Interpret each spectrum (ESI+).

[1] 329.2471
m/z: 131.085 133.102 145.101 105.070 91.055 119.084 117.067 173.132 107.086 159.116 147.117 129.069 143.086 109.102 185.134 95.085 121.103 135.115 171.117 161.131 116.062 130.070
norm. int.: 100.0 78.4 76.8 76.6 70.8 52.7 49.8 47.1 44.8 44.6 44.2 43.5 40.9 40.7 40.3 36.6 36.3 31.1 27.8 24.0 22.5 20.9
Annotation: The ion is C22H33O2+. (p = 1.00). RT 8.1 min.
Fragment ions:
173.132 C13H17+ (loss of C9H16O2)
171.117 C13H15+ (loss of C9H18O2)
159.116 C12H15+ (loss of C10H18O2)
147.117 C11H15+ (loss of C11H18O2)
145.101 C11H13+ (loss of C11H20O2)
133.102 C10H13+ (loss of C12H20O2)
131.085 C10H11+ (loss of C12H22O2)
129.069 C10H9+
116.062 C9H8+•
107.086 C8H11+
105.070 C8H9+
95.085 C7H11+
91.055 C7H7+

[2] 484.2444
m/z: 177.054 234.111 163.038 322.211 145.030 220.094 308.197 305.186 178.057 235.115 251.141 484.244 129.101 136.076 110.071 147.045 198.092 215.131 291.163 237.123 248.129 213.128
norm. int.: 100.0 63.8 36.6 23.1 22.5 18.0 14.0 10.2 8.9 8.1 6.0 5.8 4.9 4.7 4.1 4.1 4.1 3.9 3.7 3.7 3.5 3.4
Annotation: The ion is C26H34N3O6+. (p = 1.00). RT 3.6 min.
Fragment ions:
484.244 C26H34N3O6+ precursor
322.211 C17H28N3O3+ (loss of C9H6O3)
305.186 C17H25N2O3+ (loss of C9H9NO3)
234.111 C13H16NO3+
177.054 C10H9O3+
163.038 C9H7O3+
136.076 C8H10NO+
110.071 C5H8N3+

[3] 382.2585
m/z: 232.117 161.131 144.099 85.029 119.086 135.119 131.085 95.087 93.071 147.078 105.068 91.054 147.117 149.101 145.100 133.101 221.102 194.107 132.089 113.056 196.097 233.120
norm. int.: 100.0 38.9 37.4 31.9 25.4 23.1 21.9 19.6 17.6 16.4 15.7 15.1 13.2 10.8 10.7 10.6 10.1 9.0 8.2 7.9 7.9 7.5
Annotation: The ion is C21H36NO5+. (p = 0.96). RT 5.5 min.
Fragment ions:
232.117 C10H18NO5+ (loss of C11H18)
196.097 C10H14NO3+ (loss of C11H22O2)
161.131 C12H17+
147.117 C11H15+
133.101 C10H13+
131.085 C10H11+
91.054 C7H7+
85.029 C4H5O2+
Possible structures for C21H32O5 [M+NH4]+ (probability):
Aulacocarpine a, COC(=O)C(=CCC1C2(CCC3C(C)(C)C(O)CCC13C)CO2)C1CO1: 0.15
C=C1CCC2C(C)(CCC(C)(O)C2(C)CO)C1CC=C1C(=O)OCC1O: 0.06
C=C1C(C)CC2C(C)(CO)C(O)CCC2(C)C1CC=C1C(=O)OCC1O: 0.03
none of these: 0.76

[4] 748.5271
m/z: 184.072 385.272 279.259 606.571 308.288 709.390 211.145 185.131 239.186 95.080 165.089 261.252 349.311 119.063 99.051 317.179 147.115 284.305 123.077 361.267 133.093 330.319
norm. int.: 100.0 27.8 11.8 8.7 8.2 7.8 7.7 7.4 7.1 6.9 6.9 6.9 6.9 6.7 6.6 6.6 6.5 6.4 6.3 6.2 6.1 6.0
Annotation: Ion formula probably C43H75NO7P+. Likely class: Glycerophospholipids. (p = 0.81). RT 10.1 min.
Fragment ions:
349.311 C23H41O2+
211.145 C9H24O3P+
184.072 C9H12O4+•

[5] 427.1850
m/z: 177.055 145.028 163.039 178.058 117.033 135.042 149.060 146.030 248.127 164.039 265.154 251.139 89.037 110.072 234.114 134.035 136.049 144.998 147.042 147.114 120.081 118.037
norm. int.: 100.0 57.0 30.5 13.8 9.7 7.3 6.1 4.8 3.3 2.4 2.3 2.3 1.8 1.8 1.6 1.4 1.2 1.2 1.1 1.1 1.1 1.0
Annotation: Level 3: related to the [M+H]+ ion of Feruloylputrescine, COc1cc(C=CC(=O)NCCCCN)ccc1O, with +C9H6O3 (+162.0317 Da). So [M+H]+ of C23H26N2O6. Probably a caffeoyl group added; the site is not known. The scaffold is a hypothesis. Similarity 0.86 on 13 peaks. RT 4.1 min.
Fragment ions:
265.154 C14H21N2O3+ (loss of C9H6O3)
251.139 C13H19N2O3+ (loss of C10H8O3)
248.127 C14H18NO3+ (loss of C9H9NO3)
177.055 C10H9O3+
149.060 C9H9O2+
145.028 C9H5O2+
117.033 C8H5O+

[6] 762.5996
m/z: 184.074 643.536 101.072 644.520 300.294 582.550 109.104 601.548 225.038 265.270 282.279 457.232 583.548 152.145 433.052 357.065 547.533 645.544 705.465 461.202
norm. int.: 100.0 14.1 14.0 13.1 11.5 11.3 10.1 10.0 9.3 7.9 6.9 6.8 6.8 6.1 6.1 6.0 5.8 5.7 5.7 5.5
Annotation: Lipid PC 34:0 (C42H84NO8P, [M+H]+); chains and positions are not fixed. (p = 0.94). RT 10.7 min.
Fragment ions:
645.544 C41H73O5+ (loss of CH12NO3P)
282.279 C18H36NO+
184.074 C12H10NO+

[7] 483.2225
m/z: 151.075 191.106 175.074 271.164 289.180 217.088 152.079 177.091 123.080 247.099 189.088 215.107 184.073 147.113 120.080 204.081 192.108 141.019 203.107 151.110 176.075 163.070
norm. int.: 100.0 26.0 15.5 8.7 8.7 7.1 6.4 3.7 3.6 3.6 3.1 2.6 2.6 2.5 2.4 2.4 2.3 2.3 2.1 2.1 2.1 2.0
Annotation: Ion C24H35O10+, likely [M+H]+ of C24H34O10; structure open. (p = 0.91). RT 4.8 min.
Fragment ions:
289.180 C18H25O3+ (loss of C6H10O7)
191.106 C12H15O2+
175.074 C11H11O2+
151.075 C9H11O2+

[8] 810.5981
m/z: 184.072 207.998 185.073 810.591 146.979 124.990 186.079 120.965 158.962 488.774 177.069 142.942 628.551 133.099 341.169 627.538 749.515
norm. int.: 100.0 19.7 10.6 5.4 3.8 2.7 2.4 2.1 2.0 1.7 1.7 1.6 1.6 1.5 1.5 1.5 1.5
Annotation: Ion C46H85NO8P+, likely [M+H]+ of C46H84NO8P; structure open. Likely class: Glycerophospholipids. (p = 0.92). RT 13.2 min.
Fragment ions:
810.591 C46H85NO8P+ precursor
184.072 C5H15NO4P+

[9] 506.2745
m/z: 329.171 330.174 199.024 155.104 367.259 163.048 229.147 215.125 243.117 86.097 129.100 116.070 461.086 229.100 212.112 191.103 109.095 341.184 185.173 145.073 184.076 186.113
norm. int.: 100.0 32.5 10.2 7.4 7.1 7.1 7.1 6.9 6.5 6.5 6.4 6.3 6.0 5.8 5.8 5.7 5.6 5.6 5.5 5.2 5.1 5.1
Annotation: Level 4: C26H34F3N5O2 | [M+H]+. RT 4.8 min.
Fragment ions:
367.259 C23H34F3+ (loss of C3HN5O2)
229.147 C7H19F2N4O2+
215.125 C9H18F3O2+
191.103 C10H14F3+
163.048 C6H6F3N2+
155.104 C7H14F3+
116.070 C5H10NO2+
86.097 C5H12N+

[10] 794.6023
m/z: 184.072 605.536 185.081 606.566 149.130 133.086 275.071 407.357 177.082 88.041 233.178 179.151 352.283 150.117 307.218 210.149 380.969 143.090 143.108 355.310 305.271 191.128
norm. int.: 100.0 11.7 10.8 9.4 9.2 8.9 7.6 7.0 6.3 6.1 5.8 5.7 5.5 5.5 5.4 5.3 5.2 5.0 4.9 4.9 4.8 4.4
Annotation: Lipid: PC O-38:5 (C46H84NO7P, [M+H]+). RT 9.1 min.
Fragment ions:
605.536 C38H71NO4+•
352.283 C21H38NO3+
210.149 C12H20NO2+
191.128 C9H19O4+
185.081 C9H13O4+
184.072 C5H15NO4P+

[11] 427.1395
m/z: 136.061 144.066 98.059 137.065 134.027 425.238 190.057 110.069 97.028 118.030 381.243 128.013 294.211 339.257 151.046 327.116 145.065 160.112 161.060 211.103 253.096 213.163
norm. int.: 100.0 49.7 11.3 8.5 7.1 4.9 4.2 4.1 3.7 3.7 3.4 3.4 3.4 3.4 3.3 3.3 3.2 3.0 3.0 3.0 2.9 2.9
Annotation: Ion C16H23N6O6S+, likely [M+H]+ of C16H22N6O6S; structure open. Likely class: 5'-deoxyribonucleosides. (p = 0.91). RT 2.5 min.
Fragment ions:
144.066 C6H10NO3+
136.061 C5H6N5+
134.027 C4H8NO2S+
Possible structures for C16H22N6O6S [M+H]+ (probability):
CC(=O)NC(CCSCC1OC(n2cnc3c(N)ncnc32)C(O)C1O)C(=O)O (in silico): 0.21
none of these: 0.79

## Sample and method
Sample origin: Mus musculus
Mass spectrometer: maXis
Treatment: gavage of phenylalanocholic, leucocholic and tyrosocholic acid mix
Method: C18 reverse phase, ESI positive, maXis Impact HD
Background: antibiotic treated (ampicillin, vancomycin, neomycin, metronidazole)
Health: healthy
Material: colon
Extract: methanol-water (7:3)
Study: Antibiotic Mice All Tissue
Accession: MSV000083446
